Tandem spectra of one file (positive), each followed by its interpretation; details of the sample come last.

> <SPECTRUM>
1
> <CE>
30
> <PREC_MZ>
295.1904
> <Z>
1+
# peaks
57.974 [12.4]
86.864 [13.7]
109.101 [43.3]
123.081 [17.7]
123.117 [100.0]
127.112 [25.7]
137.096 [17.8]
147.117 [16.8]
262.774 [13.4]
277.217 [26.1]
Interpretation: Composition C17H27O4+; not identified further. Confidence 0.99. Retention 2.3 min.
Fragment ions: m/z 109.101 C8H13+; m/z 123.081 C8H11O+; m/z 123.117 C9H15+; m/z 127.112 C8H15O+; m/z 137.096 C9H13O+; m/z 147.117 C11H15+

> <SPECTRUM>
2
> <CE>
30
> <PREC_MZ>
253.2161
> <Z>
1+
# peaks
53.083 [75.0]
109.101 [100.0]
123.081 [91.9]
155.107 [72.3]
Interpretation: Composition C16H29O2+; not identified further. Confidence 0.94. Retention 2.3 min.
Fragment ions: m/z 109.101 C8H13+; m/z 123.081 C8H11O+; m/z 155.107 C9H15O2+

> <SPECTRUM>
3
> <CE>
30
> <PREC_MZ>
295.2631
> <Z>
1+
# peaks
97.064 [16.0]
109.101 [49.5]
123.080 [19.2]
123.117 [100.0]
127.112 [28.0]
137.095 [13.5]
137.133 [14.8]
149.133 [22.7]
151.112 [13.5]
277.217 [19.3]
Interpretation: Composition C19H35O2+; not identified further. Confidence 0.99. Retention 2.3 min.
Fragment ions: m/z 97.064 C6H9O+; m/z 109.101 C8H13+; m/z 123.080 C8H11O+; m/z 123.117 C9H15+; m/z 127.112 C8H15O+; m/z 137.095 C9H13O+; m/z 137.133 C10H17+; m/z 149.133 C11H17+; m/z 151.112 C10H15O+

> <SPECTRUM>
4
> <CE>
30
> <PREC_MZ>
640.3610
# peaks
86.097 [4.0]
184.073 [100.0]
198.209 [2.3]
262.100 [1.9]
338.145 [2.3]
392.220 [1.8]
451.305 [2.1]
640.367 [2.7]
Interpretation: No annotation. Retention 2.3 min.

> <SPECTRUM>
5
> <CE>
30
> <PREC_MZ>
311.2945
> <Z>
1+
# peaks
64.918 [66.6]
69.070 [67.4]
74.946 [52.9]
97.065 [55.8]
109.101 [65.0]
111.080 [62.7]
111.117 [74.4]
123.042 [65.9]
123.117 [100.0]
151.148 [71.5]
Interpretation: Composition C20H39O2+; not identified further. Confidence 0.97. Retention 2.3 min.
Fragment ions: m/z 69.070 C5H9+; m/z 97.065 C6H9O+; m/z 109.101 C8H13+; m/z 111.080 C7H11O+; m/z 111.117 C8H15+; m/z 123.117 C9H15+; m/z 151.148 C11H19+

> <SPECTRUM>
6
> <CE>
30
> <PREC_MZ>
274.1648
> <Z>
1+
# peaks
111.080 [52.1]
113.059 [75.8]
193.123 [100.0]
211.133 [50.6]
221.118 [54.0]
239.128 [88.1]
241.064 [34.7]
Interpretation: Likely formula C13H20O5 ([M+NH4]+, ion C13H24NO5+). Confidence 0.98. Retention 2.3 min.
Fragment ions: m/z 111.080 C7H11O+; m/z 113.059 C6H9O2+; m/z 193.123 C12H17O2+; m/z 211.133 C12H19O3+

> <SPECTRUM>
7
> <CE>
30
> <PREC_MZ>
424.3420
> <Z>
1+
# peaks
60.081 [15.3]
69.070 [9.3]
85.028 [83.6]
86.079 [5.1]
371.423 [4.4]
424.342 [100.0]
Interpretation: Composition C25H46NO4+; not identified further. Likely class: Fatty Acyls. Confidence 1.00. Retention 2.4 min.
Fragment ions: m/z 60.081 C3H10N+; m/z 69.070 C5H9+; m/z 85.028 C4H5O2+; m/z 424.342 C25H46NO4+ precursor

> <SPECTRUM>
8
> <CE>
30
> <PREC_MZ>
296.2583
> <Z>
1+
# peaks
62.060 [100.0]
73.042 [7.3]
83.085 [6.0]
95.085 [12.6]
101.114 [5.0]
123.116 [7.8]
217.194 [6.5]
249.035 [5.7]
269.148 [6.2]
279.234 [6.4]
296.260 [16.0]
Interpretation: Fragments are those of a N-acylethanolamine. Mass fits NAE 16:2, C18H33NO2, as [M+H]+. The chain is known only by its carbons and double bonds. Retention 2.5 min.
Fragment ions: m/z 62.060 C2H8NO+; m/z 83.085 C6H11+; m/z 95.085 C7H11+; m/z 123.116 C9H15+; m/z 217.194 C16H25+; m/z 296.260 C18H34NO2+ precursor

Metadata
Mass spectrometer: Thermo Orbitrap ID-X Tribrid
Sample: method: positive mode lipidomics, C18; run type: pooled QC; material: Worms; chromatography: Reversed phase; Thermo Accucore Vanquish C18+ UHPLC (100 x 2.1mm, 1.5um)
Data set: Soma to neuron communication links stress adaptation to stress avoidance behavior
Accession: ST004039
